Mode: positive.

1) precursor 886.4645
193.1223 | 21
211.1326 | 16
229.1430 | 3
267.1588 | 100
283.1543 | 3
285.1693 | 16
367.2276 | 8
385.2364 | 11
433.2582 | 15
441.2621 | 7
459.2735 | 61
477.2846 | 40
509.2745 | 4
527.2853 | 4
Unassigned. Eluted at 332 s.

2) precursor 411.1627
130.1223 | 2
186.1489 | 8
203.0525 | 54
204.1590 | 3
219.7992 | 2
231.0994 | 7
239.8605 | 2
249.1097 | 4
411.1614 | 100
Ion C18H28NaO9+, likely [M+Na]+ of C18H28O9; structure open. Eluted at 223 s.
Chance of each structure for C18H28O9 [M+Na]+: beta-Glucopyranosyl-11-hydroxyjasmonic acid, CC(C=CCC1C(=O)CCC1CC(=O)O)OC1OC(CO)C(O)C(O)C1O, p=0.10; CC=CC(CC1C(=O)CCC1CC(=O)O)OC1OC(CO)C(O)C(O)C1O, p=0.08; not listed, p=0.82
Peak assignments: 203.0525: C6H12NaO6+; 231.0994: C12H16NaO3+; 249.1097: C12H18NaO4+; 411.1614: C18H28NaO9+ (precursor)

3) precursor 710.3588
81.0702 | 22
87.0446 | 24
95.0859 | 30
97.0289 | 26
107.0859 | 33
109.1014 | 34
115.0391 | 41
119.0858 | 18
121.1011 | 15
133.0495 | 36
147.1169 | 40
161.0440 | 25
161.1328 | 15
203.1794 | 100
Ion C32H56NO16+, likely [M+NH4]+ of C32H52O16; structure open. Class: Prenol lipids. Eluted at 307 s.
Peak assignments: 81.0702: C6H9+; 87.0446: C4H7O2+; 95.0859: C7H11+; 97.0289: C5H5O2+; 107.0859: C8H11+; 109.1014: C8H13+; 115.0391: C5H7O3+; 119.0858: C9H11+; 121.1011: C9H13+; 133.0495: C5H9O4+; 147.1169: C11H15+; 161.0440: C6H9O5+; 161.1328: C12H17+; 203.1794: C15H23+

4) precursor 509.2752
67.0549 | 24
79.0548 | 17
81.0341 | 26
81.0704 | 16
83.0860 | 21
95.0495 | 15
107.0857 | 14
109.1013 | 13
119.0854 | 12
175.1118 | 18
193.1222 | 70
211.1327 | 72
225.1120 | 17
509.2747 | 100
Tentative composition C27H41O9+. Eluted at 328 s.
Peak assignments: 67.0549: C5H7+; 79.0548: C6H7+; 81.0341: C5H5O+; 81.0704: C6H9+; 83.0860: C6H11+; 95.0495: C6H7O+; 107.0857: C8H11+; 109.1013: C8H13+; 119.0854: C9H11+; 175.1118: C12H15O+; 193.1222: C12H17O2+; 211.1327: C12H19O3+; 225.1120: C12H17O4+; 509.2747: C27H41O9+ (precursor)

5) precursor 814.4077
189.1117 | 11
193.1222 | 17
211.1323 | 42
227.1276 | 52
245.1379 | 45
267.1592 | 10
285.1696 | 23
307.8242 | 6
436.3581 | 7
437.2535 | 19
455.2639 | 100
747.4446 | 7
No annotation. Eluted at 323 s.

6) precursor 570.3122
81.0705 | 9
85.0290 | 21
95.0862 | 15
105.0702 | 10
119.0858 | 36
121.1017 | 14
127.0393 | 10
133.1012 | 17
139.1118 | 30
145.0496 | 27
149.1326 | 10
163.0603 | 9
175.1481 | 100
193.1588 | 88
Ion C25H48NO13+, likely [M+NH4]+ of C25H44O13; structure open. Eluted at 226 s.
Peak assignments: 81.0705: C6H9+; 85.0290: C4H5O2+; 95.0862: C7H11+; 105.0702: C8H9+; 119.0858: C9H11+; 121.1017: C9H13+; 127.0393: C6H7O3+; 133.1012: C10H13+; 139.1118: C9H15O+; 145.0496: C6H9O4+; 149.1326: C11H17+; 163.0603: C6H11O5+; 175.1481: C13H19+; 193.1588: C13H21O+

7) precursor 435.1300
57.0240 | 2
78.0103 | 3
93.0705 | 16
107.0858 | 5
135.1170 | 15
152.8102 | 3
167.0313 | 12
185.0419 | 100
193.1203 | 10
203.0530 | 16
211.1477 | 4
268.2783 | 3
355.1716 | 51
Ion C16H28NaO10S+, likely [M+Na]+ of C16H28O10S; structure open. Eluted at 323 s.
Peak assignments: 93.0705: C7H9+; 107.0858: C8H11+; 135.1170: C10H15+; 167.0313: C6H8NaO4+; 193.1203: C10H18NaO2+; 355.1716: C16H28NaO7+ (loss of SO3)

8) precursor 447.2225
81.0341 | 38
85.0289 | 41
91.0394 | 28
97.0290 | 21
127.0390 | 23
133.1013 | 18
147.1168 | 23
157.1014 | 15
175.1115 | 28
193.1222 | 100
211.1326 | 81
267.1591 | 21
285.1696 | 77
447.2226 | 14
The ion is C21H35O10+. Eluted at 268 s.
Peak assignments: 81.0341: C5H5O+; 85.0289: C4H5O2+; 91.0394: C3H7O3+; 97.0290: C5H5O2+; 127.0390: C6H7O3+; 133.1013: C10H13+; 147.1168: C11H15+; 157.1014: C12H13+; 175.1115: C12H15O+; 193.1222: C12H17O2+; 211.1326: C12H19O3+; 267.1591: C15H23O4+; 285.1696: C15H25O5+; 447.2226: C21H35O10+ (precursor)

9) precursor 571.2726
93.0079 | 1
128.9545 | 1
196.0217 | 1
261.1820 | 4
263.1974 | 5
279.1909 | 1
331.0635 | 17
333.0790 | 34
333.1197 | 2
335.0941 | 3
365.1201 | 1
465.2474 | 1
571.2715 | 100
Ion C26H44NaO12+, likely [M+Na]+ of C26H44O12; structure open. Eluted at 297 s.
Peak assignments: 261.1820: C15H26NaO2+; 263.1974: C15H28NaO2+; 331.0635: C11H16NaO10+; 333.0790: C11H18NaO10+; 333.1197: C14H21O9+; 335.0941: C11H20NaO10+; 571.2715: C26H44NaO12+ (precursor)

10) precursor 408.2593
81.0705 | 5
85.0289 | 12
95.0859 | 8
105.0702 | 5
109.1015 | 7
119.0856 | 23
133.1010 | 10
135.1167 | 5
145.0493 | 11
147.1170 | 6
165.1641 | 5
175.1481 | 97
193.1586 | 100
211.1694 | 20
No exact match. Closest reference: Atractyloside A, CC(C)(OC1OC(CO)C(O)C(O)C1O)C1CCC(O)(CO)C2CC(=O)C(C)(O)C2C1 ([M+NH4]+ 466.2647), shifted by -58.0055 (-C2H2O2). That gives C19H34O8 ([M+NH4]+). The link is tentative. Eluted at 268 s.
Peak assignments: 81.0705: C6H9+; 85.0289: C4H5O2+; 95.0859: C7H11+; 105.0702: C8H9+; 109.1015: C8H13+; 119.0856: C9H11+; 133.1010: C10H13+; 135.1167: C10H15+; 147.1170: C11H15+; 165.1641: C12H21+; 175.1481: C13H19+; 193.1586: C13H21O+; 211.1694: C13H23O2+

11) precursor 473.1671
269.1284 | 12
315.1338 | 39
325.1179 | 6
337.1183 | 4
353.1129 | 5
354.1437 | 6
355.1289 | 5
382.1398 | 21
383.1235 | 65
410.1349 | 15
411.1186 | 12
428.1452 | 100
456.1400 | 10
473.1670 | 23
Ion C22H25N4O8+, likely [M+H]+ of C22H24N4O8; structure open. Class: Carboxylic acids and derivatives. Eluted at 196 s.
Chance of each structure for C22H24N4O8 [M+H]+: NC(=O)C(O)C1NC(=O)C(N)Cc2ccc(O)c(c2)Oc2cccc(c2)CC(C(=O)O)NC1=O, p=0.16; NC(=O)C(O)C1N=C(O)C(N)Cc2ccc(O)c(c2)Oc2ccc(cc2)CC(C(=O)O)N=C1O, p=0.12; not listed, p=0.72
Peak assignments: 269.1284: C16H17N2O2+; 315.1338: C17H19N2O4+; 325.1179: C18H17N2O4+; 337.1183: C19H17N2O4+; 353.1129: C19H17N2O5+; 354.1437: C19H20N3O4+; 355.1289: C19H19N2O5+; 382.1398: C20H20N3O5+ (loss of C2H5NO3); 383.1235: C20H19N2O6+ (loss of C2H6N2O2); 410.1349: C21H20N3O6+ (loss of CH5NO2); 411.1186: C21H19N2O7+ (loss of CH6N2O); 428.1452: C21H22N3O7+ (loss of CH3NO); 456.1400: C22H22N3O8+ (loss of NH3); 473.1670: C22H25N4O8+ (precursor)

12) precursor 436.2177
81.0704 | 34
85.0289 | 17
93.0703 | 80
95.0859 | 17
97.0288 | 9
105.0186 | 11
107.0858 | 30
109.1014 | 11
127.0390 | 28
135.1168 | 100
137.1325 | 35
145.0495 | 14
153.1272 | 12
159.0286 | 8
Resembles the [M+NH4]+ spectrum of 2-[(2E)-4-hydroxy-3,7-dimethylocta-2,6-dienoxy]-6-(hydroxymethyl)oxane-3,4,5-triol (CC(C)=CCC(O)C(C)=CCOC1OC(CO)C(O)C(O)C1O, m/z 350.2173); the precursor differs by +C3H2O3. Ion C19H34NO10+, neutral C19H30O10. Probably a malonyl group added; the site is not known. The link is tentative. Eluted at 336 s.
Peak assignments: 81.0704: C6H9+; 85.0289: C4H5O2+; 93.0703: C7H9+; 95.0859: C7H11+; 97.0288: C5H5O2+; 107.0858: C8H11+; 109.1014: C8H13+; 127.0390: C6H7O3+; 135.1168: C10H15+; 137.1325: C10H17+; 145.0495: C6H9O4+; 153.1272: C10H17O+; 159.0286: C6H7O5+

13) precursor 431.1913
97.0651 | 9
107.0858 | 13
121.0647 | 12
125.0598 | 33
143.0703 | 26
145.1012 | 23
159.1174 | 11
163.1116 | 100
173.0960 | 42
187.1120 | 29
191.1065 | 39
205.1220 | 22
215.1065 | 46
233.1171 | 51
Ion C20H31O10+, likely [M+H]+ of C20H30O10; structure open. Eluted at 287 s.
Peak assignments: 97.0651: C6H9O+; 107.0858: C8H11+; 121.0647: C8H9O+; 125.0598: C7H9O2+; 143.0703: C7H11O3+; 145.1012: C11H13+; 159.1174: C12H15+; 163.1116: C11H15O+; 173.0960: C12H13O+; 187.1120: C13H15O+; 191.1065: C12H15O2+; 205.1220: C13H17O2+; 215.1065: C14H15O2+; 233.1171: C14H17O3+

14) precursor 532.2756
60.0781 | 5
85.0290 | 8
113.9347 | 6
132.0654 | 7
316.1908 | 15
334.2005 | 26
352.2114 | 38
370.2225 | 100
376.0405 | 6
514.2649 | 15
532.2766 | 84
The ion is C25H42NO11+. Eluted at 196 s.
Peak assignments: 85.0290: C4H5O2+; 132.0654: C5H10NO3+; 334.2005: C19H28NO4+; 352.2114: C19H30NO5+; 370.2225: C19H32NO6+; 514.2649: C25H40NO10+ (loss of H2O); 532.2766: C25H42NO11+ (precursor)

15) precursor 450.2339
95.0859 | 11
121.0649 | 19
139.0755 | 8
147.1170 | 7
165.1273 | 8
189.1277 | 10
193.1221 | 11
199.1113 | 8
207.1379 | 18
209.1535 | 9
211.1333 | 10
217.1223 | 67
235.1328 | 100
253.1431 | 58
Level 3: related to the [M+NH4]+ ion of Atractyloside A, CC(C)(OC1OC(CO)C(O)C(O)C1O)C1CCC(O)(CO)C2CC(=O)C(C)(O)C2C1, with -CH4 (-16.0313 Da). So [M+NH4]+ of C20H32O10. Treat the relationship as a lead only. Eluted at 299 s.
Peak assignments: 95.0859: C7H11+; 121.0649: C8H9O+; 147.1170: C11H15+; 189.1277: C13H17O+; 199.1113: C14H15O+; 207.1379: C13H19O2+; 217.1223: C14H17O2+; 235.1328: C14H19O3+; 253.1431: C14H21O4+

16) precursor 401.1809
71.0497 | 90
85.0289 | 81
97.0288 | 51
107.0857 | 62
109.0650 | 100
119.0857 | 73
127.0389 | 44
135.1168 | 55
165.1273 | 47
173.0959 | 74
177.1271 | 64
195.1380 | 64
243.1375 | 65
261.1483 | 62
Tentative composition C19H29O9+. This ion alone may not settle the call. Eluted at 315 s.
Peak assignments: 71.0497: C4H7O+; 85.0289: C4H5O2+; 97.0288: C5H5O2+; 107.0857: C8H11+; 109.0650: C7H9O+; 119.0857: C9H11+; 127.0389: C6H7O3+; 135.1168: C10H15+; 165.1273: C11H17O+; 173.0959: C12H13O+; 177.1271: C12H17O+; 195.1380: C12H19O2+; 243.1375: C16H19O2+; 261.1483: C16H21O3+

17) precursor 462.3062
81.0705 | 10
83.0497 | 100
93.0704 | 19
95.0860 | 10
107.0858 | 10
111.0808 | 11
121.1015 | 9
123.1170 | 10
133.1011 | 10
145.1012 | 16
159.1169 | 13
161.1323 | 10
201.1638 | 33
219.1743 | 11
Ion C23H44NO8+, likely [M+NH4]+ of C23H40O8; structure open. Eluted at 290 s.
Peak assignments: 81.0705: C6H9+; 83.0497: C5H7O+; 93.0704: C7H9+; 95.0860: C7H11+; 107.0858: C8H11+; 111.0808: C7H11O+; 121.1015: C9H13+; 123.1170: C9H15+; 133.1011: C10H13+; 145.1012: C11H13+; 159.1169: C12H15+; 161.1323: C12H17+; 201.1638: C15H21+; 219.1743: C15H23O+

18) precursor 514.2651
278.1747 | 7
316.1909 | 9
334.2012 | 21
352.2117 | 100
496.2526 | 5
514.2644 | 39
The ion is C25H40NO10+. Eluted at 228 s.
Peak assignments: 278.1747: C16H24NO3+; 316.1909: C19H26NO3+; 334.2012: C19H28NO4+; 352.2117: C19H30NO5+; 496.2526: C25H38NO9+ (loss of H2O); 514.2644: C25H40NO10+ (precursor)

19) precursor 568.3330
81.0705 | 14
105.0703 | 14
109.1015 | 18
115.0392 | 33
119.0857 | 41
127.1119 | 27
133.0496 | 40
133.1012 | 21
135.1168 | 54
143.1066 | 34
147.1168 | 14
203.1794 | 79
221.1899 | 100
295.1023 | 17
Ion C26H50NO12+, likely [M+NH4]+ of C26H46O12; structure open. Eluted at 281 s.
Peak assignments: 81.0705: C6H9+; 105.0703: C8H9+; 109.1015: C8H13+; 115.0392: C5H7O3+; 119.0857: C9H11+; 127.1119: C8H15O+; 133.0496: C5H9O4+; 133.1012: C10H13+; 135.1168: C10H15+; 143.1066: C8H15O2+; 147.1168: C11H15+; 203.1794: C15H23+; 221.1899: C15H25O+; 295.1023: C11H19O9+

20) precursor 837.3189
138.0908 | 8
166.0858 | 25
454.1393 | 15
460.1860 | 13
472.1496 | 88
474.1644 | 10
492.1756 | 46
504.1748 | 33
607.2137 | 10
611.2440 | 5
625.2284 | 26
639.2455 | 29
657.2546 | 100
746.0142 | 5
Ion C41H49N4O15+, likely [M+H]+ of C41H48N4O15; structure open. Class: Tetrapyrroles and derivatives. Eluted at 300 s.
Peak assignments: 138.0908: C8H12NO+; 166.0858: C9H12NO2+; 454.1393: C26H20N3O5+; 460.1860: C26H26N3O5+; 472.1496: C26H22N3O6+; 492.1756: C26H26N3O7+; 607.2137: C28H35N2O13+

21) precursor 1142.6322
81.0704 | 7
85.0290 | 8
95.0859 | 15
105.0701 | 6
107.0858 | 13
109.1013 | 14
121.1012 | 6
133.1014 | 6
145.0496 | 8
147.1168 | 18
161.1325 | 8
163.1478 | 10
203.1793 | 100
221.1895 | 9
Ion C54H96NO24+, likely [M+NH4]+ of C54H92O24; structure open. Eluted at 305 s.
Chance of each structure for C54H92O24 [M+NH4]+: C=C(C)C(O)CCC(C)(OC1OC(COC2OC(CO)C(O)C(O)C2O)C(O)C(O)C1O)C1CCC2(C)C1C(O)CC1C3(C)CCC(OC4OC(CO)C(O)C(O)C4OC4OC(CO)C(O)C(O)C4O)C(C)(C)C3CCC12C, p=0.04; Notoginsenoside A, CC(C)(O)C=CCC(C)(OC1OC(COC2OC(CO)C(O)C(O)C2O)C(O)C(O)C1O)C1CCC2(C)C1C(O)CC1C3(C)CCC(OC4OC(CO)C(O)C(O)C4OC4OC(CO)C(O)C(O)C4O)C(C)(C)C3CCC12C, p=0.04; Siamenoside I, CC(CCC(OC1OC(COC2OC(CO)C(O)C(O)C2O)C(O)C(O)C1OC1OC(CO)C(O)C(O)C1O)C(C)(C)O)C1CCC2(C)C3CC=C4C(CCC(OC5OC(CO)C(O)C(O)C5O)C4(C)C)C3(C)C(O)CC12C, p=0.03; Mogroside IV-A, CC(CCC(OC1OC(COC2OC(CO)C(O)C(O)C2O)C(O)C(O)C1O)C(C)(C)O)C1CCC2(C)C3CC=C4C(CCC(OC5OC(COC6OC(CO)C(O)C(O)C6O)C(O)C(O)C5O)C4(C)C)C3(C)C(O)CC12C, p=0.03; not listed, p=0.86
Peak assignments: 81.0704: C6H9+; 85.0290: C4H5O2+; 95.0859: C7H11+; 105.0701: C8H9+; 107.0858: C8H11+; 109.1013: C8H13+; 121.1012: C9H13+; 133.1014: C10H13+; 145.0496: C6H9O4+; 147.1168: C11H15+; 161.1325: C12H17+; 163.1478: C12H19+; 203.1793: C15H23+; 221.1895: C15H25O+

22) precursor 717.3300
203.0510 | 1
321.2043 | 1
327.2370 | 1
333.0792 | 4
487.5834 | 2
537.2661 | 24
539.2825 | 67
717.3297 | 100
Ion C32H54NaO16+, likely [M+Na]+ of C32H54O16; structure open. Class: Prenol lipids. This ion alone may not settle the call. Eluted at 296 s.
Peak assignments: 333.0792: C11H18NaO10+; 537.2661: C26H42NaO10+; 539.2825: C26H44NaO10+; 717.3297: C32H54NaO16+ (precursor)

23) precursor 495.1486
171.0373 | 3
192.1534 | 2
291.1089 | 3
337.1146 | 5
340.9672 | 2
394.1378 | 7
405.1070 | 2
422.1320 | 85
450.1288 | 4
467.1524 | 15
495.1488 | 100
Ion C22H24N4NaO8+, likely [M+Na]+ of C22H24N4O8; structure open. Class: Carboxylic acids and derivatives. Eluted at 195 s.
Chance of each structure for C22H24N4O8 [M+Na]+: NC(=O)C(O)C1NC(=O)C(N)Cc2ccc(O)c(c2)Oc2cccc(c2)CC(C(=O)O)NC1=O, p=0.27; NC(=O)C(O)C1N=C(O)C(N)Cc2ccc(O)c(c2)Oc2ccc(cc2)CC(C(=O)O)N=C1O, p=0.04; not listed, p=0.69
Peak assignments: 394.1378: C19H21N3NaO5+; 422.1320: C20H21N3NaO6+ (loss of C2H3NO2); 450.1288: C21H21N3NaO7+ (loss of CH3NO); 467.1524: C21H24N4NaO7+ (loss of CO); 495.1488: C22H24N4NaO8+ (precursor)

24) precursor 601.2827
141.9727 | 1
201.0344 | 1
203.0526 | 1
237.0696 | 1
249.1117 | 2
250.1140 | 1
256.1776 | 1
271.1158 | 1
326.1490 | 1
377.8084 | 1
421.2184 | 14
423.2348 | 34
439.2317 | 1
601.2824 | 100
Ion C27H46NaO13+, likely [M+Na]+ of C27H46O13; structure open. Eluted at 252 s.
Chance of each structure for C27H46O13 [M+Na]+: CC(=CCOC1OC(CO)C(O)C(O)C1O)CCC=C(C)C(O)CC=C(C)COC1OC(CO)C(O)C(O)C1O (in silico), p=0.14; not listed, p=0.86
Peak assignments: 249.1117: C14H17O4+; 421.2184: C21H34NaO7+; 423.2348: C21H36NaO7+; 601.2824: C27H46NaO13+ (precursor)

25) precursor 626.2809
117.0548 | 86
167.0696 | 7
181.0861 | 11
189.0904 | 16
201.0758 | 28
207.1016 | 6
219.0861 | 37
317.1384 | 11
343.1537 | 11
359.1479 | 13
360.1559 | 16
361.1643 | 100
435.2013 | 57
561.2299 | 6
Ion C30H44NO13+, likely [M+NH4]+ of C30H40O13; structure open. Class: 2-arylbenzofuran flavonoids. Eluted at 316 s.
Peak assignments: 117.0548: C5H9O3+; 167.0696: C9H11O3+; 181.0861: C10H13O3+; 189.0904: C12H13O2+; 201.0758: C9H13O5+; 207.1016: C12H15O3+; 219.0861: C9H15O6+; 317.1384: C18H21O5+; 343.1537: C20H23O5+; 359.1479: C20H23O6+; 360.1559: C20H24O6+•; 361.1643: C20H25O6+; 435.2013: C23H31O8+

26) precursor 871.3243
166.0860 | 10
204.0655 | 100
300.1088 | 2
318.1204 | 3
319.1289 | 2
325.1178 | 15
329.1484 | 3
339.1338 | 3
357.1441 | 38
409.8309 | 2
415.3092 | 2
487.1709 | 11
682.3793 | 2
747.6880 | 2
No confident match or formula. Eluted at 266 s.

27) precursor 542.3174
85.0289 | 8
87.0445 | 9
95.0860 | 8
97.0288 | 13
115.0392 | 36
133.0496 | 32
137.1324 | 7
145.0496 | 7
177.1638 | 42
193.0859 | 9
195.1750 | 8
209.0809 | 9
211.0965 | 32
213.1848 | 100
Level 3: related to the [M+NH4]+ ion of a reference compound, CC(O)C=CC1C(C)CC(OC2OC(COC3OCC(O)(CO)C3O)C(O)C(O)C2O)CC1(C)C, with +H2O (+18.0106 Da). That gives C24H48NO12+. Treat the relationship as a lead only. Eluted at 243 s.
Peak assignments: 85.0289: C4H5O2+; 87.0445: C4H7O2+; 95.0860: C7H11+; 97.0288: C5H5O2+; 115.0392: C5H7O3+; 133.0496: C5H9O4+; 137.1324: C10H17+; 145.0496: C6H9O4+; 177.1638: C13H21+; 195.1750: C13H23O+; 213.1848: C13H25O2+

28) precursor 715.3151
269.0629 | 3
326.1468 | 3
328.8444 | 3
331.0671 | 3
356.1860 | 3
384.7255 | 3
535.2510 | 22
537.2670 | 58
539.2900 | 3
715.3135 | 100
The ion is C32H52NaO16+. Eluted at 308 s.
Peak assignments: 269.0629: C10H14NaO7+; 331.0671: C13H15O10+; 535.2510: C26H40NaO10+; 537.2670: C26H42NaO10+; 715.3135: C32H52NaO16+ (precursor)

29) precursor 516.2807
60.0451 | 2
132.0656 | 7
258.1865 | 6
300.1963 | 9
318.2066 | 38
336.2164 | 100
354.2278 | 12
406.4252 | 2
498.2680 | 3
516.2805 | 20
The ion is C25H42NO10+. Eluted at 235 s.
Peak assignments: 132.0656: C5H10NO3+; 258.1865: C17H24NO+; 318.2066: C19H28NO3+; 336.2164: C19H30NO4+; 354.2278: C19H32NO5+; 516.2805: C25H42NO10+ (precursor)

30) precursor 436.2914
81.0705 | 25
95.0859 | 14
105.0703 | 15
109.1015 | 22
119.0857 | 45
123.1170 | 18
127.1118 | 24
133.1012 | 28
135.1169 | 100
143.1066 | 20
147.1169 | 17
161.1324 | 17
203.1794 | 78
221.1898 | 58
Ion C21H42NO8+, likely [M+NH4]+ of C21H38O8; structure open. Eluted at 293 s.
Peak assignments: 81.0705: C6H9+; 95.0859: C7H11+; 105.0703: C8H9+; 109.1015: C8H13+; 119.0857: C9H11+; 123.1170: C9H15+; 127.1118: C8H15O+; 133.1012: C10H13+; 135.1169: C10H15+; 143.1066: C8H15O2+; 147.1169: C11H15+; 161.1324: C12H17+; 203.1794: C15H23+; 221.1898: C15H25O+

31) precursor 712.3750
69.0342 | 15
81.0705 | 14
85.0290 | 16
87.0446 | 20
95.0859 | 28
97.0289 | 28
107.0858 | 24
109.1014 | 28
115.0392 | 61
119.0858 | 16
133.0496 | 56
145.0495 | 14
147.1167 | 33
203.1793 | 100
Ion C32H58NO16+, likely [M+NH4]+ of C32H54O16; structure open. Class: Prenol lipids. Eluted at 296 s.
Peak assignments: 69.0342: C4H5O+; 81.0705: C6H9+; 85.0290: C4H5O2+; 87.0446: C4H7O2+; 95.0859: C7H11+; 97.0289: C5H5O2+; 107.0858: C8H11+; 109.1014: C8H13+; 115.0392: C5H7O3+; 119.0858: C9H11+; 133.0496: C5H9O4+; 145.0495: C6H9O4+; 147.1167: C11H15+; 203.1793: C15H23+

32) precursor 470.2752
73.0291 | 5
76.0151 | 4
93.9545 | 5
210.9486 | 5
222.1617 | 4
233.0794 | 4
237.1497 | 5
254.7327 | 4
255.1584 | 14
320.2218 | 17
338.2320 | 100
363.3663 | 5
The ion is C24H40NO8+. Eluted at 267 s.
Peak assignments: 73.0291: C3H5O2+; 237.1497: C14H21O3+; 255.1584: C14H23O4+; 320.2218: C19H30NO3+; 338.2320: C19H32NO4+

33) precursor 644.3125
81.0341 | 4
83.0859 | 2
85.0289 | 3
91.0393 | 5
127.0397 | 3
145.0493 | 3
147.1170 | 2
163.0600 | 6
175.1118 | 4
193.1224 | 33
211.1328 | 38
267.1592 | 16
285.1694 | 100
Ion C27H50NO16+, likely [M+NH4]+ of C27H46O16; structure open. Eluted at 258 s.
Peak assignments: 91.0393: C3H7O3+; 163.0600: C6H11O5+; 193.1224: C12H17O2+; 211.1328: C12H19O3+; 267.1592: C15H23O4+; 285.1694: C15H25O5+

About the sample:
Organism or sample type: Malvaviscus arboreus
Acquired on: Orbitrap Fusion
Run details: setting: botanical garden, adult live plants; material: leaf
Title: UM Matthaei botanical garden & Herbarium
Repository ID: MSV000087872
